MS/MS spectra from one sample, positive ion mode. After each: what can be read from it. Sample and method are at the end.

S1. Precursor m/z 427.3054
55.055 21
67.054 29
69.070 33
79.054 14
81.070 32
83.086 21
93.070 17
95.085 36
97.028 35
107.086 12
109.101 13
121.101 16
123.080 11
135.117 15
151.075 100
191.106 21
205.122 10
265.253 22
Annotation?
Ion C24H43O6+, likely [M+H]+ of C24H42O6; structure open. Energy setting: 27.5.
Structure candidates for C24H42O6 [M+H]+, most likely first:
  2-[2-[(Z)-octadec-9-enoyl]oxypropanoyloxy]propanoic acid, CCCCCCCCC=CCCCCCCCC(=O)OC(C)C(=O)OC(C)C(=O)O, p=22%
  not listed, p=78%

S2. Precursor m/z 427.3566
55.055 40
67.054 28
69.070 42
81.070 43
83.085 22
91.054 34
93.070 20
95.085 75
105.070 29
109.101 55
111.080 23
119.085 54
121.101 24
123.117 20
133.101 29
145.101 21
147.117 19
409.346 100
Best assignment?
The ion is C29H47O2+. Energy setting: 27.5.

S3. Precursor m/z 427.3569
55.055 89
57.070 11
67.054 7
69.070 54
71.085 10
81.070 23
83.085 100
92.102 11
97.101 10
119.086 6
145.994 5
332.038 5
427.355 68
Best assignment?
The ion is C29H47O2+. Likely class: Steroids and steroid derivatives. Energy setting: 27.5.

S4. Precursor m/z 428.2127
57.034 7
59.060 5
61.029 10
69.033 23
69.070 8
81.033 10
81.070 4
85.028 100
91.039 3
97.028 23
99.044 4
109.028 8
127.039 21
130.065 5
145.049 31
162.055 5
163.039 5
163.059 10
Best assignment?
Ion C17H34NO11+, likely [M+NH4]+ of C17H30O11; structure open. Energy setting: 27.5.
Structure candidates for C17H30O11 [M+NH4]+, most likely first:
  CC(C)=CCOC1OC(COC2OC(CO)C(O)C(O)C2O)C(O)C(O)C1O, p=35%
  Lentztrehalose B, CC(C)=CCOC1C(CO)OC(OC2OC(CO)C(O)C(O)C2O)C(O)C1O, p=3%
  not listed, p=62%

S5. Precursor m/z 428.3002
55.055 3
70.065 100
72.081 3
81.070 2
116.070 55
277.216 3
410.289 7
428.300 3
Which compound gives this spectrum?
Ion C23H42NO6+, likely [M+H]+ of C23H41NO6; structure open. Energy setting: 27.5.

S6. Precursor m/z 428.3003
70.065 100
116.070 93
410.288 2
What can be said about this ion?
Ion C23H42NO6+, likely [M+H]+ of C23H41NO6; structure open. Likely class: Carboxylic acids and derivatives. Energy setting: 27.5.

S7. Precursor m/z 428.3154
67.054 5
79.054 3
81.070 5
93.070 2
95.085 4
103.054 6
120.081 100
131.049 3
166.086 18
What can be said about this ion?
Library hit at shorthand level: FA 18:2 amide of phenylalanine | C27H41NO3 | [M+H]+. Belongs to N-acyl amide. Energy setting: 27.5.

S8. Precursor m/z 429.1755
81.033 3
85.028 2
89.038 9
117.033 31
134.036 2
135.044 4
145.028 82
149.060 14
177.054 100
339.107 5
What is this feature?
Ion C20H29O10+, likely [M+H]+ of C20H28O10; structure open. Energy setting: 27.5.

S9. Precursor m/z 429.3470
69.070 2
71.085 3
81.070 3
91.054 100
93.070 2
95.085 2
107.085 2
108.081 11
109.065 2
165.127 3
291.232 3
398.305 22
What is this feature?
Tentative composition C27H45N2O2+. Energy setting: 27.5.

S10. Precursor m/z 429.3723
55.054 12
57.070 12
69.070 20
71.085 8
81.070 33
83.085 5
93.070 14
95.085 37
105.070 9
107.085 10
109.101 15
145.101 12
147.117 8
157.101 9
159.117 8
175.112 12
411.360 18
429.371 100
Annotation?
Ion C29H49O2+, likely [M+H]+ of C29H48O2; structure open. Likely class: Steroids and steroid derivatives. Energy setting: 27.5.
Structure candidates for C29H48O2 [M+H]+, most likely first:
  CCC(CCC(C)C1CCC2C3C(=O)C=C4CC(O)CCC4(C)C3CCC12C)C(C)C, p=46%
  Stigmastane-3,6-dione, CCC(CCC(C)C1CCC2C3CC(=O)C4CC(=O)CCC4(C)C3CCC12C)C(C)C, p=8%
  CCC(CCC(C)C1CCC2C3C(C=O)=C4CC(O)CCC4(C)C3CCC12C)C(C)C, p=4%
  CCC(CCC(C)C1CCC2C3C(=O)C(=O)C4CCCCC4(C)C3CCC12C)C(C)C, p=3%
  not listed, p=39%

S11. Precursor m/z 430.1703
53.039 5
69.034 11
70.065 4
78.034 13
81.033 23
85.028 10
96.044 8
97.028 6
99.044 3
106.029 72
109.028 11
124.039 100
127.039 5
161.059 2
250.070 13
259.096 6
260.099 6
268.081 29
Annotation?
Tentative composition C19H28NO10+. Energy setting: 27.5.

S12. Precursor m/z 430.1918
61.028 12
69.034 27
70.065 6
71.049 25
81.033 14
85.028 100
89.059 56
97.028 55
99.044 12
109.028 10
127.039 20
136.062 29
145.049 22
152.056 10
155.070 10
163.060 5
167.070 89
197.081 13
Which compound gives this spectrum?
Ion C16H32NO12+, likely [M+NH4]+ of C16H28O12; structure open. Energy setting: 27.5.

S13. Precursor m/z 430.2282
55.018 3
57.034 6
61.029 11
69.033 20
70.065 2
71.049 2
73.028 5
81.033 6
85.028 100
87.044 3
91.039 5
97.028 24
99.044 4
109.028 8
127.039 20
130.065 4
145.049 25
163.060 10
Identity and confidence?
Ion C17H36NO11+, likely [M+NH4]+ of C17H32O11; structure open. Likely class: Fatty Acyls. Energy setting: 27.5.
Structure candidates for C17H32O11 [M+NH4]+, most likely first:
  CCCCCOC1OC(CO)C(OC2OC(CO)C(O)C(O)C2O)C(O)C1O, p=6%
  CCCC(C)OC1OC(COC2OC(CO)C(O)C(O)C2O)C(O)C(O)C1O, p=4%
  Isopentyl gentiobioside, CC(C)CCOC1OC(COC2OC(CO)C(O)C(O)C2O)C(O)C(O)C1O, p=3%
  not listed, p=87%

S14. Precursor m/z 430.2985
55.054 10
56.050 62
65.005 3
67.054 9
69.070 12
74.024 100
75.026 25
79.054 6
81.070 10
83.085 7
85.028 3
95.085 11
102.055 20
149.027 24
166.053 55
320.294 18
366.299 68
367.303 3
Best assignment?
Ion C23H44NO4S+, likely [M+H]+ of C23H43NO4S; structure open. Likely class: Carboxylic acids and derivatives. Energy setting: 27.5.

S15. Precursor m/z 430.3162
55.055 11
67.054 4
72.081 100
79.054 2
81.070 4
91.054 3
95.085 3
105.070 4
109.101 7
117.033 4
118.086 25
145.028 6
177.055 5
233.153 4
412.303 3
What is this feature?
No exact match. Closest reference: 3-hydroxyheptadecanoyl valine, CCCCCCCCCCCCCCC(O)CC(=O)NC(C(=O)O)C(C)C ([M+H]+ 386.3265), shifted by +43.9898 (+CO2). Formula C23H43NO6, [M+H]+. The link is tentative. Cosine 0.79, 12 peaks. Energy setting: 27.5.

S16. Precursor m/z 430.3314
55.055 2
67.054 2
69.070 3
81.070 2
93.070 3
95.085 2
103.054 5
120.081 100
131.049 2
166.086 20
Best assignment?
Ion C27H44NO3+, likely [M+H]+ of C27H43NO3; structure open. Energy setting: 27.5.

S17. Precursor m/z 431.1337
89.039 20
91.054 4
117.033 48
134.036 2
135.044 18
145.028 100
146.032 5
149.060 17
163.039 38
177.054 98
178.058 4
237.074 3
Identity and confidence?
Ion C22H23O9+, likely [M+H]+ of C22H22O9; structure open. Energy setting: 27.5.
Structure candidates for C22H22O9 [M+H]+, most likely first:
  COc1cc(C=CC(=O)OCC(CO)OC(=O)C=Cc2ccc(O)c(O)c2)ccc1O, p=25%
  COc1cc(C=CC(=O)OCC(O)COC(=O)C=Cc2ccc(O)c(O)c2)ccc1O (in silico), p=9%
  not listed, p=66%

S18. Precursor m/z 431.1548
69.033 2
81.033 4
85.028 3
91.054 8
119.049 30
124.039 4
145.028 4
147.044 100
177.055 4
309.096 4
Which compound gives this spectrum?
Ion C19H27O11+, likely [M+H]+ of C19H26O11; structure open. Likely class: Fatty Acyls. Energy setting: 27.5.
Structure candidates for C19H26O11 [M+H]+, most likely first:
  O=C(C=Cc1ccc(O)cc1)OCC1OC(OCC(O)C(O)CO)C(O)C(O)C1O (in silico), p=13%
  not listed, p=87%

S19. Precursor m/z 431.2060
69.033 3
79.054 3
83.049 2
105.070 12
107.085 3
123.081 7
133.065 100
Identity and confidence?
Ion C24H31O7+, likely [M+H]+ of C24H30O7; structure open. Energy setting: 27.5.

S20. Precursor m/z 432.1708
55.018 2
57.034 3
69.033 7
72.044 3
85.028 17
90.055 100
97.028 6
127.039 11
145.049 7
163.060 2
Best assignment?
The ion is best explained as C15H30NO13+. Energy setting: 27.5.

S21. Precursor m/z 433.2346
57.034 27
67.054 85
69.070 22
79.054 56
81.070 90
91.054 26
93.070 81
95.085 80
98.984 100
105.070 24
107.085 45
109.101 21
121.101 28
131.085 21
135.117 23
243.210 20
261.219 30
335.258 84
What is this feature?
Ion C21H38O7P+, likely [M+H]+ of C21H37O7P; structure open. Likely class: Glycerophospholipids. Energy setting: 27.5.

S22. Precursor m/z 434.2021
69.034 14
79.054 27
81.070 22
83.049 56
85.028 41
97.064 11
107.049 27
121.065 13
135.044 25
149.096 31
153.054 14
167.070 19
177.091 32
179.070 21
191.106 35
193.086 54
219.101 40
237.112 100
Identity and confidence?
Ion C19H32NO10+, likely [M+NH4]+ of C19H28O10; structure open. Energy setting: 27.5.

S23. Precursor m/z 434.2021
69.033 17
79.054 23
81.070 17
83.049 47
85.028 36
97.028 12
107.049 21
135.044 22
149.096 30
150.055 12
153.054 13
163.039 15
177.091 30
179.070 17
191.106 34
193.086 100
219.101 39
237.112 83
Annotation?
Ion C19H32NO10+, likely [M+NH4]+ of C19H28O10; structure open. Energy setting: 27.5.

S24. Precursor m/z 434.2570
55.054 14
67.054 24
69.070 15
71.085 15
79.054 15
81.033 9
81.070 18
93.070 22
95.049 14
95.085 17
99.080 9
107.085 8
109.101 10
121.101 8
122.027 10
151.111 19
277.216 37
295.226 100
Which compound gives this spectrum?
The ion is C21H40NO6S+. Energy setting: 27.5.

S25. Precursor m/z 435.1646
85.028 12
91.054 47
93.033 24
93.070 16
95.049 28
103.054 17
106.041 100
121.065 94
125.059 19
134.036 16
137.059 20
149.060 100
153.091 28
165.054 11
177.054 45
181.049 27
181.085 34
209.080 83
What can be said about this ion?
Ion C22H27O9+, likely [M+H]+ of C22H26O9; structure open. Energy setting: 27.5.

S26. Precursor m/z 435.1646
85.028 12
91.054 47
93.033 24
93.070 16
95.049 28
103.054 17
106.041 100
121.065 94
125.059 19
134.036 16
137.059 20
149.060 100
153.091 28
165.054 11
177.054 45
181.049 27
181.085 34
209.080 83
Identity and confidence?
Ion C22H27O9+, likely [M+H]+ of C22H26O9; structure open. Energy setting: 27.5.

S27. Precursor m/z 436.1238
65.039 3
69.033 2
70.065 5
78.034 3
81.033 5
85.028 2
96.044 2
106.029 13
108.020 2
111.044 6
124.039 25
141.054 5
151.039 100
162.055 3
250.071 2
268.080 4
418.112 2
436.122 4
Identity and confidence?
The ion is C20H22NO10+. Energy setting: 27.5.

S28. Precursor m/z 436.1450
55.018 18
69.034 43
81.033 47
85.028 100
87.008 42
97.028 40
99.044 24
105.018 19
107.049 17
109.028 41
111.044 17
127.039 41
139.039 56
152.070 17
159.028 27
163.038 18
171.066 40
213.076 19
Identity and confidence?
The ion is C17H26NO12+. Energy setting: 27.5.

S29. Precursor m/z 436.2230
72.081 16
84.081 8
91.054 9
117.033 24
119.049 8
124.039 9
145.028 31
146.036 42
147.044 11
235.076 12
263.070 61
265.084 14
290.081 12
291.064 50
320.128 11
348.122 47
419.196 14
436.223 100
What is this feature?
Ion C25H30N3O4+, likely [M+H]+ of C25H29N3O4; structure open. Energy setting: 27.5.
Structure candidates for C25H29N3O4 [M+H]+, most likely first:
  Cadabicine, O=C1C=Cc2ccc(O)c(c2)Oc2ccc(cc2)C=CC(=O)NCCCNCCCCN1, p=28%
  O=C1C=Cc2ccc(cc2)Oc2cc(ccc2O)C=CC(=O)NCCCNCCCCN1 (in silico), p=9%
  not listed, p=63%

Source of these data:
Organism listed for the study: Zea mays
Instrument: Q Exactive
Data set: Reference metabolome of Zea mays, several tissues, redundant spectra removed
